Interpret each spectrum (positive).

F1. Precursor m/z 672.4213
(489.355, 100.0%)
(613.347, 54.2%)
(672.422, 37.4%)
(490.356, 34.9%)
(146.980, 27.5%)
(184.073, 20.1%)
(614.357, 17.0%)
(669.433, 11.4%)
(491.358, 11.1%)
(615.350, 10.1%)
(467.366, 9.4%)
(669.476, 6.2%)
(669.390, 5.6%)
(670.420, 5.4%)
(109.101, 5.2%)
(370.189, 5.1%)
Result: [M+Na]+ of PC 25:1;O, C33H64NO9P. (p = 0.97). RT = 482 s.
Peak formulas, by exact mass: 109.101 C8H13+; 146.980 C3HNO6+•; 467.366 C28H52O3P+; 489.355 C28H50NaO5+; 613.347 C30H55NaO9P+ (loss of C3H9N)

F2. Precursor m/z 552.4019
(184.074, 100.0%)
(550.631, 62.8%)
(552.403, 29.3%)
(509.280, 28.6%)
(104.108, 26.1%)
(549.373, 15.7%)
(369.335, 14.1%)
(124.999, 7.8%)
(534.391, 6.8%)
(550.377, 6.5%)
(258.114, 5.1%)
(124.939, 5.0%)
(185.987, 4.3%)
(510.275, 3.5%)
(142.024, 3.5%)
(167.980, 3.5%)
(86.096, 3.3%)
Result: Fragments are those of a lysophosphatidylcholine. Mass fits LPC 20:0, C28H58NO7P, as [M+H]+. RT = 498 s.
Peak formulas, by exact mass: 104.108 C5H14NO+; 124.999 C2H6O4P+; 184.074 C5H15NO4P+; 369.335 C23H45O3+; 534.391 C28H57NO6P+ (loss of H2O); 552.403 precursor

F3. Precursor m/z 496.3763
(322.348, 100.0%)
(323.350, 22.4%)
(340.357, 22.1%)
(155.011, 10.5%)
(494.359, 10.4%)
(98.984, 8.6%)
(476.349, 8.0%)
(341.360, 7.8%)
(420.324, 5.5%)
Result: Ion C25H55NO6P+, likely [M+H]+ of C25H54NO6P; structure open. (p = 0.98). RT = 503 s.
Peak formulas, by exact mass: 98.984 H4O4P+; 155.011 C3H8O5P+; 322.348 C22H44N+; 340.357 C22H46NO+; 420.324 C22H47NO4P+ (loss of C3H8O2)

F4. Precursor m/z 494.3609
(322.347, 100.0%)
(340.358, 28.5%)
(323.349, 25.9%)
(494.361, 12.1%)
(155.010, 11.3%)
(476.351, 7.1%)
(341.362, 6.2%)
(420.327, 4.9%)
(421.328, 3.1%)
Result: LPE O-20:1, C25H52NO6P, [M+H]+ (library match). RT = 505 s.
Peak formulas, by exact mass: 155.010 C3H8O5P+; 322.347 C22H44N+; 340.358 C22H46NO+; 476.351 C25H51NO5P+ (loss of H2O); 494.361 precursor

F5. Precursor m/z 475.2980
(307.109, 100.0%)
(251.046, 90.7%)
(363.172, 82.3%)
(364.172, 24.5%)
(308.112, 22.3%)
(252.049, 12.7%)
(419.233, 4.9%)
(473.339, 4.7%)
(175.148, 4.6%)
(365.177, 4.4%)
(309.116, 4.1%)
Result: Ion C28H44O4P+, likely [M+H]+ of C28H43O4P; structure open. Likely class: Organic phosphoric acids and derivatives. (p = 0.90). RT = 505 s.
Peak formulas, by exact mass: 175.148 C13H19+; 251.046 C12H12O4P+; 307.109 C16H20O4P+; 363.172 C20H28O4P+
Ranked candidates for C28H43O4P [M+H]+: bis(2,4-ditert-butylphenyl) hydrogen phosphate, CC(C)(C)c1ccc(OP(=O)(O)Oc2ccc(C(C)(C)C)cc2C(C)(C)C)c(C(C)(C)C)c1: 0.30; bis(2,6-ditert-butylphenyl) hydrogen phosphate, CC(C)(C)c1cccc(C(C)(C)C)c1OP(=O)(O)Oc1c(C(C)(C)C)cccc1C(C)(C)C: 0.07; CC(C)(C)CC(C)(C)c1ccc(OP(=O)(O)Oc2ccc(C(C)(C)CC(C)(C)C)cc2)cc1: 0.04; bis(3,5-ditert-butylphenyl) hydrogen phosphate, CC(C)(C)c1cc(OP(=O)(O)Oc2cc(C(C)(C)C)cc(C(C)(C)C)c2)cc(C(C)(C)C)c1: 0.03; none of these: 0.56

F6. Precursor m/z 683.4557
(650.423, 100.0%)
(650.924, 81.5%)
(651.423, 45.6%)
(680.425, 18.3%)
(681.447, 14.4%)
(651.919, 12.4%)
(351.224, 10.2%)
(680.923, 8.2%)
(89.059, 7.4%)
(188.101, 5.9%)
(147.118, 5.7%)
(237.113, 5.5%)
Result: Unassigned. RT = 532 s

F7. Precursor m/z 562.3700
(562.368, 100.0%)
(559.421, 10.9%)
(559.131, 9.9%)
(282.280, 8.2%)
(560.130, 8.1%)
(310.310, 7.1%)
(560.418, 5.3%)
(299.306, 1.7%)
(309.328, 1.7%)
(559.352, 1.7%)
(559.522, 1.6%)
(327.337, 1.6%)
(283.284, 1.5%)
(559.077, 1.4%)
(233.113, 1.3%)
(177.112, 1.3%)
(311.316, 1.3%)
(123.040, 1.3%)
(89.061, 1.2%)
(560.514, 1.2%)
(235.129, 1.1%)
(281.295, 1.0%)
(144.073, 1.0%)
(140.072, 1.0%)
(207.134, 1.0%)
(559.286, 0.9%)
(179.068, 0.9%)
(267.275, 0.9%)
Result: No annotation. RT = 540 s

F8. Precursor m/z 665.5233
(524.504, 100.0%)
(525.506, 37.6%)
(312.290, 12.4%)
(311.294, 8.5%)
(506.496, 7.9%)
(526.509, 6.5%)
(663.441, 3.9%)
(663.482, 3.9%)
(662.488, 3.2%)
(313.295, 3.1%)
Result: Ion C35H74N2O7P+, likely [M+H]+ of C35H73N2O7P; structure open. (p = 0.98). RT = 557 s.
Peak formulas, by exact mass: 311.294 C20H39O2+; 312.290 C19H38NO2+; 524.504 C33H66NO3+

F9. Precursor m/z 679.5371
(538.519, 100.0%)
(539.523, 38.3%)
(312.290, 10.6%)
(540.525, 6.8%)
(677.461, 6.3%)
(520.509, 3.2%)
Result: Ion C36H76N2O7P+, likely [M+H]+ of C36H75N2O7P; structure open. Likely class: Organic phosphoric acids and derivatives. (p = 0.98). RT = 572 s.
Peak formulas, by exact mass: 312.290 C19H38NO2+; 538.519 C34H68NO3+

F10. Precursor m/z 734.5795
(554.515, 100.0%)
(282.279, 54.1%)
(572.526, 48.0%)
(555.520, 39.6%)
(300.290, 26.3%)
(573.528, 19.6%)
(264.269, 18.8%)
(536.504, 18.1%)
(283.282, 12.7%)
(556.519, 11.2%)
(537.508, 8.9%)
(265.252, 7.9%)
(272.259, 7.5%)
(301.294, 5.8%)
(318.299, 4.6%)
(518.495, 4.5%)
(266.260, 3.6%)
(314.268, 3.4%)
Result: Ion C40H80NO10+, likely [M+H]+ of C40H79NO10; structure open. (p = 0.97). RT = 594 s.
Peak formulas, by exact mass: 264.269 C18H34N+; 272.259 C16H34NO2+; 282.279 C18H36NO+; 300.290 C18H38NO2+; 536.504 C34H66NO3+; 554.515 C34H68NO4+; 572.526 C34H70NO5+

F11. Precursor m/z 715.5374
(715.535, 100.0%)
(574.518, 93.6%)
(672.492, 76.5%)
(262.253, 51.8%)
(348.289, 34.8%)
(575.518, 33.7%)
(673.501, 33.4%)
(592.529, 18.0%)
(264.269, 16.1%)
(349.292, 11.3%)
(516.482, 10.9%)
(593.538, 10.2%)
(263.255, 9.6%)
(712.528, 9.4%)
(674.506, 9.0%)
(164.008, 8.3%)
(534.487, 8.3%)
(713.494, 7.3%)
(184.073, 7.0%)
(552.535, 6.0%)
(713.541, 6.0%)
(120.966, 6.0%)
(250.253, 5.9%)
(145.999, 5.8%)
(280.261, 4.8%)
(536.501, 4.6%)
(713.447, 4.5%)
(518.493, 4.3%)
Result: Ion formula C37H77N2NaO7P+; adduct and structure open. Likely class: Organic phosphoric acids and derivatives. (p = 0.95). RT = 596 s.
Peak formulas, by exact mass: 145.999 C2H6NNaO3P+; 164.008 C2H8NNaO4P+; 250.253 C17H32N+; 262.253 C18H32N+; 264.269 C18H34N+; 280.261 C16H35NNaO+; 518.493 C34H64NO2+; 536.501 C32H67NNaO3+; 552.535 C35H70NO3+; 574.518 C35H69NNaO3+; 575.518 C34H72O4P+; 592.529 C35H71NNaO4+; 672.492 C35H72NNaO7P+ (loss of C2H5N); 715.535 precursor

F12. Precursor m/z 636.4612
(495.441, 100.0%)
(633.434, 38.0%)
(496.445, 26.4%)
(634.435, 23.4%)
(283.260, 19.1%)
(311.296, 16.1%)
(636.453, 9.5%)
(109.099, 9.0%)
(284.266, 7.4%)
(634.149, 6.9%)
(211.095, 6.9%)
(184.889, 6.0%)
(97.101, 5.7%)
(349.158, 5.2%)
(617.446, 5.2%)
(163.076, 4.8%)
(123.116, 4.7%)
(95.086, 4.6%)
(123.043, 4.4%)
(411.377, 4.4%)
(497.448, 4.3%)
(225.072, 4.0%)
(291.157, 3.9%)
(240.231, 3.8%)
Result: Level 3: PE 28:0 | C33H66NO8P | [M+H]+. Sum composition; the individual chains are not resolved. RT = 597 s.
Peak formulas, by exact mass: 95.086 C7H11+; 97.101 C7H13+; 123.043 C7H7O2+; 123.116 C9H15+; 163.076 C10H11O2+; 495.441 C31H59O4+; 636.453 precursor

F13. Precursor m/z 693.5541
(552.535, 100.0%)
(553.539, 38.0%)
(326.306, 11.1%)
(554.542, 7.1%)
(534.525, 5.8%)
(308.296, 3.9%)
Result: [M+H]+ of PE-Cer 35:0;O3, C37H77N2O7P. (p = 0.92). RT = 601 s.
Peak formulas, by exact mass: 326.306 C20H40NO2+; 534.525 C35H68NO2+; 552.535 C35H70NO3+

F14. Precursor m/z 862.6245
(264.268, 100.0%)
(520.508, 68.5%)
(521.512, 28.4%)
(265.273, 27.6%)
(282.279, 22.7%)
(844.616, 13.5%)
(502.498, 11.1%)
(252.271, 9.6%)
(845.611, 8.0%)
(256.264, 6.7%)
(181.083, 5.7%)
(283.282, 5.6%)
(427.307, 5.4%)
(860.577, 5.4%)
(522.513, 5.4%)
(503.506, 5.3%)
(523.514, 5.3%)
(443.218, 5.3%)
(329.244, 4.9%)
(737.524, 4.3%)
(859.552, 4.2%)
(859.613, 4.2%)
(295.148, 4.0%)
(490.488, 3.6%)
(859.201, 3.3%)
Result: Hex2Cer 18:1;O2/16:0, C46H87NO13, [M+H]+ (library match). RT = 605 s.
Peak formulas, by exact mass: 256.264 C16H34NO+; 264.268 C18H34N+; 282.279 C18H36NO+; 502.498 C34H64NO+; 520.508 C34H66NO2+; 844.616 C46H86NO12+ (loss of H2O)

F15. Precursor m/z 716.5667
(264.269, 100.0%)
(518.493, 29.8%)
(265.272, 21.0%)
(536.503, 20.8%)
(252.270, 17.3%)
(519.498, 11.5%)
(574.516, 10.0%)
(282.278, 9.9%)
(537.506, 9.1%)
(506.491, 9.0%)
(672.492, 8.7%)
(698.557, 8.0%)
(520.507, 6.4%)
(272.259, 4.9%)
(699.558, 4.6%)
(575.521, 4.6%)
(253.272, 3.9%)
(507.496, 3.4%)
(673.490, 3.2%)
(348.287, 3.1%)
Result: Ion C40H78NO9+, likely [M+H]+ of C40H77NO9; structure open. Likely class: Sphingolipids. (p = 1.00). RT = 613 s.
Peak formulas, by exact mass: 252.270 C17H34N+; 264.269 C18H34N+; 272.259 C16H34NO2+; 518.493 C34H64NO2+; 536.503 C34H66NO3+; 698.557 C40H76NO8+ (loss of H2O)

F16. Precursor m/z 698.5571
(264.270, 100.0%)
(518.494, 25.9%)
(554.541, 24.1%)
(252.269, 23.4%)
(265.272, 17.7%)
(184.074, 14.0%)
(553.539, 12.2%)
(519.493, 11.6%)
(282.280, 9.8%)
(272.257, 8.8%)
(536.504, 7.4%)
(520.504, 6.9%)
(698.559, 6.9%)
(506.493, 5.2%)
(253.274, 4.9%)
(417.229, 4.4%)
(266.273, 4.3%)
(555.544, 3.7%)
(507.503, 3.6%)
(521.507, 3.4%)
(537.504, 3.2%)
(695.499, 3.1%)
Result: Fragments are those of a hexosylceramide. Mass fits HexCer 18:1;O2/16:1, C40H75NO8, as [M+H]+. Double-bond positions are not determined. RT = 615 s.
Peak formulas, by exact mass: 252.269 C17H34N+; 264.270 C18H34N+; 282.280 C18H36NO+; 506.493 C33H64NO2+; 518.494 C34H64NO2+; 519.493 C38H63+; 536.504 C34H66NO3+; 554.541 C39H70O+•; 698.559 precursor

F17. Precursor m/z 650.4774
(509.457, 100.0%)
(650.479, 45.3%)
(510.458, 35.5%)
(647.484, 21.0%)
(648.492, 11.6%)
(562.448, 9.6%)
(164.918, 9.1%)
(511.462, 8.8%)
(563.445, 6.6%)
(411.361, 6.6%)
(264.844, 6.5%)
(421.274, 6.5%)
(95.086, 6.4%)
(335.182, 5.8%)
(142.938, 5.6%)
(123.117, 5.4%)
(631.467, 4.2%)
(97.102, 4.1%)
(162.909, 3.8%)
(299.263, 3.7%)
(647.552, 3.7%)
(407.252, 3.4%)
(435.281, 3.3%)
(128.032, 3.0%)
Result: phosphatidylethanolamine; PE 29:0; C34H68NO8P; [M+H]+. RT = 621 s.
Peak formulas, by exact mass: 95.086 C7H11+; 97.102 C7H13+; 123.117 C9H15+; 509.457 C32H61O4+; 562.448 C34H60NO5+ (loss of H9O3P); 563.445 C31H64O6P+ (loss of C3H5NO2); 650.479 precursor

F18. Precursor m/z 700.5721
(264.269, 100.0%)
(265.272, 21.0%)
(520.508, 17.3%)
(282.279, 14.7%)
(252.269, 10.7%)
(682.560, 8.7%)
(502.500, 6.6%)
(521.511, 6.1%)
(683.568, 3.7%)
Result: HexCer 18:1;O2/16:0, C40H77NO8, [M+H]+; hexosylceramide by its class-specific fragments. RT = 626 s.
Peak formulas, by exact mass: 252.269 C17H34N+; 264.269 C18H34N+; 282.279 C18H36NO+; 502.500 C34H64NO+; 520.508 C34H66NO2+; 682.560 C40H76NO7+ (loss of H2O)

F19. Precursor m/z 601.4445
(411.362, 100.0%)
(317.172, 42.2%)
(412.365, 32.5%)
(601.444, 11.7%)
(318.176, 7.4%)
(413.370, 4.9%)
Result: No confident match or formula. RT = 639 s

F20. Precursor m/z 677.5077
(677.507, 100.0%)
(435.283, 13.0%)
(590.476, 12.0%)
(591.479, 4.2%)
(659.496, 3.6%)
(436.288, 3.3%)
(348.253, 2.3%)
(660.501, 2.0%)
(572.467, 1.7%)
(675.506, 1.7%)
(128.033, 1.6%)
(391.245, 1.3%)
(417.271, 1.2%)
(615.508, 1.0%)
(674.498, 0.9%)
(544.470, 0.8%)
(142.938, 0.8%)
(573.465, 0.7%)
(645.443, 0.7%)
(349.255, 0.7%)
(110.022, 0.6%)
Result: Ion C37H70N2NaO7+, likely [M+Na]+ of C37H70N2O7; structure open. (p = 0.99). RT = 649 s.
Peak formulas, by exact mass: 110.022 C3H5NNaO2+; 128.033 C3H7NNaO3+; 348.253 C21H34NO3+; 417.271 C22H38N2NaO4+; 435.283 C22H40N2NaO5+; 544.470 C33H63NNaO3+; 615.508 C36H68N2NaO4+ (loss of CH2O3); 659.496 C37H68N2NaO6+ (loss of H2O); 677.507 precursor
Ranked candidates for C37H70N2O7 [M+Na]+: CC(C)CCCCCCCCCCCC(=O)OC(CCCCCCCCCCCC(C)C)CC(=O)NCC(=O)NC(CO)C(=O)O: 0.48; NAGlySer 15:0/17:0, CCCCCCCCCCCCCCC(=O)OC(CCCCCCCC)CCCCCCCC(=O)NCC(=O)NC(CO)C(=O)O: 0.07; CCCC(C)CCCCCCCCCC(CC(=O)NCC(=O)NC(CO)C(=O)O)OC(=O)CCCCCCCCCCCC(C)C: 0.05; none of these: 0.40

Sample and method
Organism: Homo sapiens
Mass spectrometer: maXis
Study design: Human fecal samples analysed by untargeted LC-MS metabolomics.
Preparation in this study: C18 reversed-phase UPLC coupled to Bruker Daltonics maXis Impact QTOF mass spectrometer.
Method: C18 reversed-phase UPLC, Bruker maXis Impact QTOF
Material: feces
Data set: ONR - Human- QTOF
Accession: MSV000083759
